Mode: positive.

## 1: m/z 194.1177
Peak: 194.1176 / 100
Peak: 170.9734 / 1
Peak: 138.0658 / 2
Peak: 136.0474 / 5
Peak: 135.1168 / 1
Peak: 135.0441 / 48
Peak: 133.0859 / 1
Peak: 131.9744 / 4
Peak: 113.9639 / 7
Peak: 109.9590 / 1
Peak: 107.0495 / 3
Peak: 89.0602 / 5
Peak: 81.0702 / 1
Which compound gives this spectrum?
Composition C11H16NO2+; not identified further. Observed at 4.3 min.
Assigned peaks: m/z 107.0495 C7H7O+ (loss of C4H9NO) | m/z 135.0441 C8H7O2+ (loss of C3H9N) | m/z 194.1176 C11H16NO2+ (precursor)

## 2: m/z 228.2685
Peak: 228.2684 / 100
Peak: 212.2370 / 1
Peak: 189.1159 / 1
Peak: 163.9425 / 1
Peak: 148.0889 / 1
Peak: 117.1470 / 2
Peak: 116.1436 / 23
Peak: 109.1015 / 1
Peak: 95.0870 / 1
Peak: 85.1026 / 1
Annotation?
Composition C15H34N+; not identified further. Observed at 4.4 min.
Assigned peaks: m/z 116.1436 C7H18N+ | m/z 212.2370 C14H30N+ (loss of CH4) | m/z 228.2684 C15H34N+ (precursor)

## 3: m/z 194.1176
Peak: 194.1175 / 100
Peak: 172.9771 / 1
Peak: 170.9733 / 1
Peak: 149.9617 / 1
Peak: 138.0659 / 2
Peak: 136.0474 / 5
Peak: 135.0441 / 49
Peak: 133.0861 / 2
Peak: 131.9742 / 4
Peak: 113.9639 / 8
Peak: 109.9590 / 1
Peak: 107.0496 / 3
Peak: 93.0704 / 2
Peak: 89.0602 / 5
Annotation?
Composition C11H16NO2+; not identified further. Observed at 4.4 min.
Assigned peaks: m/z 107.0496 C7H7O+ (loss of C4H9NO) | m/z 135.0441 C8H7O2+ (loss of C3H9N) | m/z 194.1175 C11H16NO2+ (precursor)

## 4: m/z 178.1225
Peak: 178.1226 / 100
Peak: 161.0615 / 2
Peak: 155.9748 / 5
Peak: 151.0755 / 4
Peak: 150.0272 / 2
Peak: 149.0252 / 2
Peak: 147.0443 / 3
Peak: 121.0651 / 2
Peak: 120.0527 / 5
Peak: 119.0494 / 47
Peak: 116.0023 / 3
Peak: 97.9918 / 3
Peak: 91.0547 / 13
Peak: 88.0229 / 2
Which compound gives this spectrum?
Composition C11H16NO+; not identified further. Observed at 4.4 min.
Assigned peaks: m/z 91.0547 C7H7+ (loss of C4H9NO) | m/z 119.0494 C8H7O+ (loss of C3H9N) | m/z 121.0651 C8H9O+ (loss of C3H7N) | m/z 178.1226 C11H16NO+ (precursor)

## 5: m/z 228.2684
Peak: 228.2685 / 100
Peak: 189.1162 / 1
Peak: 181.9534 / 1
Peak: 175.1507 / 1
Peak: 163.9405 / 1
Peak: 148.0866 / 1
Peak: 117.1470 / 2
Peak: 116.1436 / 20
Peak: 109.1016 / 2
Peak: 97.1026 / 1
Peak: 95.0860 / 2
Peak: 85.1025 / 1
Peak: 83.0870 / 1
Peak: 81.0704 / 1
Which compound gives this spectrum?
Composition C15H34N+; not identified further. Class: Organonitrogen compounds. Observed at 4.5 min.
Assigned peaks: m/z 116.1436 C7H18N+ | m/z 228.2685 C15H34N+ (precursor)

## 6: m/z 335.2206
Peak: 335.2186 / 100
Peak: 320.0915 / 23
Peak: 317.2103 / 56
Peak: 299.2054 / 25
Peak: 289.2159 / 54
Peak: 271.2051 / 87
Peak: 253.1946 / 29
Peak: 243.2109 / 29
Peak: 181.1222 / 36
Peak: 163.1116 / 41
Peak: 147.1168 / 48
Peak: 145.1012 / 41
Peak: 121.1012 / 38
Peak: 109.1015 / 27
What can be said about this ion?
Level 3: C20H30O4 | [M+H]+ | C=CC1(C)CC(O)C2(CCC3C(C)(C(=O)O)CCCC3(C)C2=O)C1 or isomer. Observed at 4.5 min.
Assigned peaks: m/z 109.1015 C8H13+ | m/z 121.1012 C9H13+ | m/z 145.1012 C11H13+ | m/z 147.1168 C11H15+ | m/z 163.1116 C11H15O+ | m/z 243.2109 C18H27+ (loss of C2H4O4) | m/z 253.1946 C19H25+ (loss of CH6O4) | m/z 271.2051 C19H27O+ (loss of CH2O2 + H2O) | m/z 289.2159 C19H29O2+ (loss of CH2O2) | m/z 317.2103 C20H29O3+ (loss of H2O) | m/z 335.2186 C20H31O4+ (precursor)

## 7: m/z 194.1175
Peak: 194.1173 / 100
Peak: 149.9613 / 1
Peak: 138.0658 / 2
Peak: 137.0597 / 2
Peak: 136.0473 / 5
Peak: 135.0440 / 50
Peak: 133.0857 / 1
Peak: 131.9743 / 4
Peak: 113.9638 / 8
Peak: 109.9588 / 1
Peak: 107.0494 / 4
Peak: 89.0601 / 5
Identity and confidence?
Composition C11H16NO2+; not identified further. Observed at 4.5 min.
Assigned peaks: m/z 107.0494 C7H7O+ (loss of C4H9NO) | m/z 135.0440 C8H7O2+ (loss of C3H9N) | m/z 194.1173 C11H16NO2+ (precursor)

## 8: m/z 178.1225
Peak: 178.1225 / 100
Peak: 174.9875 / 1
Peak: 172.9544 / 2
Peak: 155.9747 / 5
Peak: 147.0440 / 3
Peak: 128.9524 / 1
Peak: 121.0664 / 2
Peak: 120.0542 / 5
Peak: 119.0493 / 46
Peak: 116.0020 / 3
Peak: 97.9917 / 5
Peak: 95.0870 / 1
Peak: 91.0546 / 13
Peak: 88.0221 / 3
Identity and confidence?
Composition C11H16NO+; not identified further. Observed at 4.5 min.
Assigned peaks: m/z 91.0546 C7H7+ (loss of C4H9NO) | m/z 119.0493 C8H7O+ (loss of C3H9N) | m/z 178.1225 C11H16NO+ (precursor)

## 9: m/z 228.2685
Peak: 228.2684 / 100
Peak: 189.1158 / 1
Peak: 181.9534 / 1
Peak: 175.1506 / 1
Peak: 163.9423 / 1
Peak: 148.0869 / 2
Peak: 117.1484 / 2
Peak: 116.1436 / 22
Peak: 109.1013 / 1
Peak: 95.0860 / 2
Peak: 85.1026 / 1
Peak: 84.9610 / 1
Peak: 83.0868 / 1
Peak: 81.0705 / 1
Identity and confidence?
Composition C15H34N+; not identified further. Observed at 4.6 min.
Assigned peaks: m/z 116.1436 C7H18N+ | m/z 228.2684 C15H34N+ (precursor)

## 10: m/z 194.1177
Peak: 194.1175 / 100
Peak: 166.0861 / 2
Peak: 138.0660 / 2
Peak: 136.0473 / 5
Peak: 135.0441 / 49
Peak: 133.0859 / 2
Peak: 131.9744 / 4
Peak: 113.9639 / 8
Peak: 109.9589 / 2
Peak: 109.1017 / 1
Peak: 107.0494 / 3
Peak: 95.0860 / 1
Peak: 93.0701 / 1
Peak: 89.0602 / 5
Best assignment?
Composition C11H16NO2+; not identified further. Observed at 4.6 min.
Assigned peaks: m/z 107.0494 C7H7O+ (loss of C4H9NO) | m/z 135.0441 C8H7O2+ (loss of C3H9N) | m/z 194.1175 C11H16NO2+ (precursor)

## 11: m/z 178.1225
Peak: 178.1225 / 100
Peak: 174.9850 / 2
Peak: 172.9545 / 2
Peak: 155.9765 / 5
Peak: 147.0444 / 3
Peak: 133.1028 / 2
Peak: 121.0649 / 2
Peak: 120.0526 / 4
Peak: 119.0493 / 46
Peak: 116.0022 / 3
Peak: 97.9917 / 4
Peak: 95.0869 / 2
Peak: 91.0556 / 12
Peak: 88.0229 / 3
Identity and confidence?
Composition C11H16NO+; not identified further. Observed at 4.6 min.
Assigned peaks: m/z 91.0556 C7H7+ (loss of C4H9NO) | m/z 119.0493 C8H7O+ (loss of C3H9N) | m/z 121.0649 C8H9O+ (loss of C3H7N) | m/z 178.1225 C11H16NO+ (precursor)

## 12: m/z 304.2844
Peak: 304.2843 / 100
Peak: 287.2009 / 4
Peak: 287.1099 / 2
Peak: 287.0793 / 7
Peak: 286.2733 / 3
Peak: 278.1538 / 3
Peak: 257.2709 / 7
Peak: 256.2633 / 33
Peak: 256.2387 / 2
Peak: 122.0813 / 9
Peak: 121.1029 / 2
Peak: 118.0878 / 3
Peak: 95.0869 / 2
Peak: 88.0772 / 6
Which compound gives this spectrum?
Composition C17H38NO3+; not identified further. Observed at 4.7 min.
Assigned peaks: m/z 95.0869 C7H11+ | m/z 122.0813 C4H12NO3+ | m/z 256.2633 C16H34NO+ (loss of CH4O2) | m/z 286.2733 C17H36NO2+ (loss of H2O) | m/z 304.2843 C17H38NO3+ (precursor)

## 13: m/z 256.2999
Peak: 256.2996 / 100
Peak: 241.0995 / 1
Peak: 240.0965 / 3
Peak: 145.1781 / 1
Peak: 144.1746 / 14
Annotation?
Composition C17H38N+; not identified further. Observed at 4.7 min.
Assigned peaks: m/z 144.1746 C9H22N+ | m/z 256.2996 C17H38N+ (precursor)

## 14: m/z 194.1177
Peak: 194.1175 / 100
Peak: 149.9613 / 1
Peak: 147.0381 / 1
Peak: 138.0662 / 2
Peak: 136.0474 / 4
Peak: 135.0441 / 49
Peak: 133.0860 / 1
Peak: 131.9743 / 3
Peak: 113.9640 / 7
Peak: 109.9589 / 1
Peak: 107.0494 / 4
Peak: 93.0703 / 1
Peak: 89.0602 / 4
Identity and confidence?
Composition C11H16NO2+; not identified further. Observed at 4.7 min.
Assigned peaks: m/z 107.0494 C7H7O+ (loss of C4H9NO) | m/z 135.0441 C8H7O2+ (loss of C3H9N) | m/z 194.1175 C11H16NO2+ (precursor)

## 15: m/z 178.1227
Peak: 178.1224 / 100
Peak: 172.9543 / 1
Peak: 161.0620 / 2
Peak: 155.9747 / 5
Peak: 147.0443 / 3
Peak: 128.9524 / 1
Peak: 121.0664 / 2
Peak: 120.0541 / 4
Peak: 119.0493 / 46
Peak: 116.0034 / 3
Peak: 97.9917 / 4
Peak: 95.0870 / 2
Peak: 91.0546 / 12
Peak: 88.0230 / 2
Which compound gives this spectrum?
Composition C11H16NO+; not identified further. Observed at 4.7 min.
Assigned peaks: m/z 91.0546 C7H7+ (loss of C4H9NO) | m/z 119.0493 C8H7O+ (loss of C3H9N) | m/z 178.1224 C11H16NO+ (precursor)

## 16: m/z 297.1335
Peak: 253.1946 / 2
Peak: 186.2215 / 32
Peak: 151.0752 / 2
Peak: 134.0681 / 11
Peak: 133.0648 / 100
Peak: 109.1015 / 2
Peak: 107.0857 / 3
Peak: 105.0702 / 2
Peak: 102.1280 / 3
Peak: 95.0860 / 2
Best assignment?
Likely formula C15H20O6 ([M+H]+, ion C15H21O6+). Observed at 4.7 min.
Assigned peaks: m/z 133.0648 C9H9O+

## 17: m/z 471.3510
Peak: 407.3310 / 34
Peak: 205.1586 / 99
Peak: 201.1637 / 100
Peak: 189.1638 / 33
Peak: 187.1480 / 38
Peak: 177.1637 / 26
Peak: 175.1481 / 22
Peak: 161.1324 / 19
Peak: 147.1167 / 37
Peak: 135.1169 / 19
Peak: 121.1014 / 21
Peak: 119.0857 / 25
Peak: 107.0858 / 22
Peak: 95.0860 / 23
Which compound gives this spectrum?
Composition C30H47O4+; not identified further. Class: Prenol lipids. Observed at 4.8 min.
Chance of each structure: euscaphic acid, CC1CCC2(C(=O)O)CCC3(C)C(=CCC4C5(C)CC(O)C(O)C(C)(C)C5CCC43C)C2C1(C)O as [M+H-H2O]+, p=30% | Goreishic acid I, CC1=C2C3=CCC4C5(C)CC(O)C(O)C(C)(C)C5CCC4(C)C3(C)CCC2(C(=O)O)CCC1C as [M+H]+, p=4% | 3-Oxopomolic acid, CC1CCC2(C(=O)O)CCC3(C)C(=CCC4C5(C)CCC(=O)C(C)(C)C5CCC43C)C2C1(C)O as [M+H]+, p=3% | not listed, p=63%
Assigned peaks: m/z 95.0860 C7H11+ | m/z 107.0858 C8H11+ | m/z 119.0857 C9H11+ | m/z 121.1014 C9H13+ | m/z 135.1169 C10H15+ | m/z 147.1167 C11H15+ | m/z 161.1324 C12H17+ | m/z 175.1481 C13H19+ | m/z 177.1637 C13H21+ | m/z 187.1480 C14H19+ | m/z 189.1638 C14H21+ | m/z 201.1637 C15H21+ | m/z 205.1586 C14H21O+ | m/z 407.3310 C29H43O+ (loss of CH2O2 + H2O)

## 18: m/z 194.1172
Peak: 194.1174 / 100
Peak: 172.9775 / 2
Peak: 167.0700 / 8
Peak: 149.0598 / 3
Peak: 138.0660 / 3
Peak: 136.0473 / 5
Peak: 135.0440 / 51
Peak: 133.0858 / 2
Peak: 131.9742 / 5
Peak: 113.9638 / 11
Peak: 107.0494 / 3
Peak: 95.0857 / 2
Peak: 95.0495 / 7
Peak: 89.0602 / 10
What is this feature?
Composition C11H16NO2+; not identified further. Observed at 4.8 min.
Assigned peaks: m/z 95.0495 C6H7O+ (loss of C5H9NO) | m/z 107.0494 C7H7O+ (loss of C4H9NO) | m/z 135.0440 C8H7O2+ (loss of C3H9N) | m/z 149.0598 C9H9O2+ (loss of C2H7N) | m/z 194.1174 C11H16NO2+ (precursor)

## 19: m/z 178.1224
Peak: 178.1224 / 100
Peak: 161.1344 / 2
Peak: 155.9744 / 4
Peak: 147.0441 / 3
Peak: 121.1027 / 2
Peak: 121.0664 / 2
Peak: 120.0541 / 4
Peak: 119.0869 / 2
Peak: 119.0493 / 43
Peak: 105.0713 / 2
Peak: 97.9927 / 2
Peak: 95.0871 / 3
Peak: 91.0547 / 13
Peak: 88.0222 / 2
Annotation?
Composition C11H16NO+; not identified further. Observed at 4.9 min.
Assigned peaks: m/z 91.0547 C7H7+ (loss of C4H9NO) | m/z 119.0493 C8H7O+ (loss of C3H9N) | m/z 119.0869 C9H11+ (loss of C2H5NO) | m/z 178.1224 C11H16NO+ (precursor)

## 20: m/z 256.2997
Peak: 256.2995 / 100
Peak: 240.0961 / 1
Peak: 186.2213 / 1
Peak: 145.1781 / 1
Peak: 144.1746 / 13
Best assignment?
Composition C17H38N+; not identified further. Observed at 4.9 min.
Assigned peaks: m/z 144.1746 C9H22N+ | m/z 186.2213 C12H28N+ (loss of C5H10) | m/z 256.2995 C17H38N+ (precursor)

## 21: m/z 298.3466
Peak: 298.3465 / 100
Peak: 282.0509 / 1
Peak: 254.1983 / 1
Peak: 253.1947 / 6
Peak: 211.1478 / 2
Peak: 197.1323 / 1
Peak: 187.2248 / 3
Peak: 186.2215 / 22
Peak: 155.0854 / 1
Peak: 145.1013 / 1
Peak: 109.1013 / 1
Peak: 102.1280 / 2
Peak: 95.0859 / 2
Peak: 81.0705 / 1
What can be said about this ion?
Composition C20H44N+; not identified further. Observed at 4.9 min.
Assigned peaks: m/z 102.1280 C6H16N+ | m/z 186.2215 C12H28N+ | m/z 298.3465 C20H44N+ (precursor)

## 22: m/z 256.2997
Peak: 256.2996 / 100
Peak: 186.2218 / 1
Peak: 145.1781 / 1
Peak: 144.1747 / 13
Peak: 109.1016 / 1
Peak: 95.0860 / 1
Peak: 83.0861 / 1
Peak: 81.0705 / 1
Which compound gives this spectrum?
Composition C17H38N+; not identified further. Observed at 5.1 min.
Assigned peaks: m/z 83.0861 C6H11+ | m/z 144.1747 C9H22N+ | m/z 186.2218 C12H28N+ (loss of C5H10) | m/z 256.2996 C17H38N+ (precursor)

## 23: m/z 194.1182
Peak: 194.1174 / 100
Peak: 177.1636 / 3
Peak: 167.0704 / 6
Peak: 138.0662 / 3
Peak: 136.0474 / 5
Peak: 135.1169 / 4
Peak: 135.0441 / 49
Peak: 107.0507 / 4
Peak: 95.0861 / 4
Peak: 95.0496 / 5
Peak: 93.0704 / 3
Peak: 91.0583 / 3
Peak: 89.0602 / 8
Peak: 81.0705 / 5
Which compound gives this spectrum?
Composition C11H16NO2+; not identified further. Observed at 5.1 min.
Chance of each structure for C11H16NO2 [M]+: (4-carboxyphenyl)methyl-trimethylazanium, C[N+](C)(C)Cc1ccc(C(=O)O)cc1, p=9% | C[N+](C)(C)CC(=O)c1ccc(O)cc1 (in silico), p=5% | not listed, p=86%
Assigned peaks: m/z 81.0705 C6H9+ | m/z 93.0704 C7H9+ | m/z 95.0496 C6H7O+ (loss of C5H9NO) | m/z 95.0861 C7H11+ (loss of C4H5NO2) | m/z 135.0441 C8H7O2+ (loss of C3H9N) | m/z 135.1169 C10H15+ (loss of CHNO2) | m/z 194.1174 C11H16NO2+ (precursor)

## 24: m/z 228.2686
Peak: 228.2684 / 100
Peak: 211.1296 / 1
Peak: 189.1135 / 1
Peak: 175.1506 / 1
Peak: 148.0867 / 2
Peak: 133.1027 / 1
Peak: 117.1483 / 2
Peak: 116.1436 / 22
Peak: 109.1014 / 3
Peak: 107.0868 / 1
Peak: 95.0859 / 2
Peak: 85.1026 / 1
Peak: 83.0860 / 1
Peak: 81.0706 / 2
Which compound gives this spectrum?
Composition C15H34N+; not identified further. Observed at 5.1 min.
Assigned peaks: m/z 83.0860 C6H11+ | m/z 116.1436 C7H18N+ | m/z 228.2684 C15H34N+ (precursor)

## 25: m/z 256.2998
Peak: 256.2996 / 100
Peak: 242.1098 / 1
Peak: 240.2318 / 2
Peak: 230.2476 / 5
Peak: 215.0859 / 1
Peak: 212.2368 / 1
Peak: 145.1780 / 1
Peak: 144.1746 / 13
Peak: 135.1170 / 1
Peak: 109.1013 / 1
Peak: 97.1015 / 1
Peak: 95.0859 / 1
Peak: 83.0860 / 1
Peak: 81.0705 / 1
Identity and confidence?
Composition C17H38N+; not identified further. Observed at 5.2 min.
Assigned peaks: m/z 83.0860 C6H11+ | m/z 97.1015 C7H13+ | m/z 144.1746 C9H22N+ | m/z 212.2368 C14H30N+ (loss of C3H8) | m/z 256.2996 C17H38N+ (precursor)

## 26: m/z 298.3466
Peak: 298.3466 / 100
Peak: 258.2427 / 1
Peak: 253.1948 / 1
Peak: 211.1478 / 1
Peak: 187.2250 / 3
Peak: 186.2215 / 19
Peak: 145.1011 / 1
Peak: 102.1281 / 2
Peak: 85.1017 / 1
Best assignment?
Composition C20H44N+; not identified further. Class: Organonitrogen compounds. Observed at 5.2 min.
Assigned peaks: m/z 102.1281 C6H16N+ | m/z 186.2215 C12H28N+ | m/z 298.3466 C20H44N+ (precursor)

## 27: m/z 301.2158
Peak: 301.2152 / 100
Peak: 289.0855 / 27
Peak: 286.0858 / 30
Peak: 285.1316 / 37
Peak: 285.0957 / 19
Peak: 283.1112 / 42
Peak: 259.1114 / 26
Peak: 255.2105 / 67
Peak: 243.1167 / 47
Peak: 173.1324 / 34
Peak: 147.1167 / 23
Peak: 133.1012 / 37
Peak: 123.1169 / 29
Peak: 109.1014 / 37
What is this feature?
Composition C20H29O2+; not identified further. Observed at 5.2 min.
Assigned peaks: m/z 109.1014 C8H13+ | m/z 123.1169 C9H15+ | m/z 133.1012 C10H13+ | m/z 147.1167 C11H15+ | m/z 173.1324 C13H17+ | m/z 255.2105 C19H27+ (loss of CH2O2) | m/z 301.2152 C20H29O2+ (precursor)

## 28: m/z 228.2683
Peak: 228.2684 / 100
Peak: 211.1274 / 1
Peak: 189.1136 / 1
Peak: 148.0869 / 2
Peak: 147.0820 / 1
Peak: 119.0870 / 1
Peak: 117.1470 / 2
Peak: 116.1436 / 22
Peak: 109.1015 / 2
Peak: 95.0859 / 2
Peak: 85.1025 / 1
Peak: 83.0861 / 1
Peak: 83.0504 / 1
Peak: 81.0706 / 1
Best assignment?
Composition C15H34N+; not identified further. Class: Organonitrogen compounds. Observed at 5.3 min.
Assigned peaks: m/z 83.0861 C6H11+ | m/z 116.1436 C7H18N+ | m/z 228.2684 C15H34N+ (precursor)

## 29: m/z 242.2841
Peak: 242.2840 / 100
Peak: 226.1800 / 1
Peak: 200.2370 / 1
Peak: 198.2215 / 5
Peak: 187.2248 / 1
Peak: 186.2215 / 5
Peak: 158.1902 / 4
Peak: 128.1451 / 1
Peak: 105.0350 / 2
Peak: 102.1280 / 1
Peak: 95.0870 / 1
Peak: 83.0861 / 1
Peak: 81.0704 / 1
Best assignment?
Composition C16H36N+; not identified further. Observed at 5.3 min.
Assigned peaks: m/z 83.0861 C6H11+ | m/z 102.1280 C6H16N+ | m/z 158.1902 C10H24N+ (loss of C6H12) | m/z 186.2215 C12H28N+ (loss of C4H8) | m/z 198.2215 C13H28N+ (loss of C3H8) | m/z 200.2370 C13H30N+ (loss of C3H6) | m/z 242.2840 C16H36N+ (precursor)

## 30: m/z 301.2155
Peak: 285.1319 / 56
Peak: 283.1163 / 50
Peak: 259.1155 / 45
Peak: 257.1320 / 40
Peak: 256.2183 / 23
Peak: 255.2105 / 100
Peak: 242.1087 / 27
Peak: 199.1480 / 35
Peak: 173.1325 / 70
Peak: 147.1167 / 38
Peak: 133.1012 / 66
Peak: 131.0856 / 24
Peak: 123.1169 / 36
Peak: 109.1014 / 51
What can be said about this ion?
Composition C20H29O2+; not identified further. Observed at 5.3 min.
Assigned peaks: m/z 109.1014 C8H13+ | m/z 123.1169 C9H15+ | m/z 131.0856 C10H11+ | m/z 133.1012 C10H13+ | m/z 147.1167 C11H15+ | m/z 173.1325 C13H17+ | m/z 199.1480 C15H19+ | m/z 255.2105 C19H27+ (loss of CH2O2) | m/z 256.2183 C19H28+•

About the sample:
Organism listed for the study: Homo sapiens
Acquired on: Q Exactive
Study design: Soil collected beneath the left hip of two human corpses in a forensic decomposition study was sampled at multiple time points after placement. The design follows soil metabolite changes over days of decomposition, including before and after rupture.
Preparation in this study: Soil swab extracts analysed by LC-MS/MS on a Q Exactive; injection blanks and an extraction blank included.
Sample metadata: material: soil beneath corpse left hip; health: pre rupture; setting: pine forest; time: 4 days since placement; treatment: corpse decomposition
Project: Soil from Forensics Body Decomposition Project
Tags: Corpse, Swab, Decomposition
